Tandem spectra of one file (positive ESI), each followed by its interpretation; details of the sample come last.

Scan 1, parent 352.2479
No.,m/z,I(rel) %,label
1,133.1008,12,
2,187.1477,34,C14H19+ loss of C6H15NO4
3,199.1476,20,
4,217.1583,29,C15H21O+ loss of C5H13NO3
5,253.1945,11,C19H25+ loss of CH9NO4
6,271.2048,100,C19H27O+ loss of CH7NO3
7,299.1990,19,C20H27O2+ loss of 2 H2O + NH3
8,303.1585,11,
9,317.2104,28,C20H29O3+ loss of H2O + NH3
10,335.2209,11,C20H31O4+ loss of NH3
Interpretation: Ion C20H34NO4+, likely [M+NH4]+ of C20H30O4; structure open. Estimated probability 0.99. tR 9.5 min.

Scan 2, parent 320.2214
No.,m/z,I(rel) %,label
1,95.0853,21,C7H11+
2,107.0853,27,C8H11+
3,109.1009,41,C8H13+
4,121.1008,22,
5,127.0752,19,C7H11O2+ loss of C12H19NO
6,278.2106,25,C17H28NO2+ loss of C2H2O
7,285.1843,52,C19H25O2+ loss of H2O + NH3
8,302.2140,25,
9,303.1957,72,C19H27O3+ loss of NH3
10,320.2227,100,C19H30NO3+ (precursor)
Interpretation: Composition C19H30NO3+; not identified further. Estimated probability 1.00. tR 9.6 min.

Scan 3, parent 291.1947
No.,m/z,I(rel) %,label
1,107.0853,17,C8H11+ loss of C10H16O3
2,109.1010,17,C8H13+ loss of C10H14O3
3,133.1009,17,
4,187.1477,22,C14H19+ loss of C4H8O3
5,221.1537,19,
6,227.1794,15,C17H23+ loss of CH2O2 + H2O
7,245.1895,22,C17H25O+ loss of CH2O2
8,255.1742,15,C18H23O+ loss of 2 H2O
9,273.1837,60,C18H25O2+ loss of H2O
10,291.1939,100,C18H27O3+ (precursor)
Interpretation: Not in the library, but it fragments like parthenolide (C=C1C(=O)OC2C1CCC(C)=CCCC1(C)OC21) offset by +42.0470 = +C3H6. Formula C18H26O3, [M+H]+. The link is tentative. tR 9.5 min.
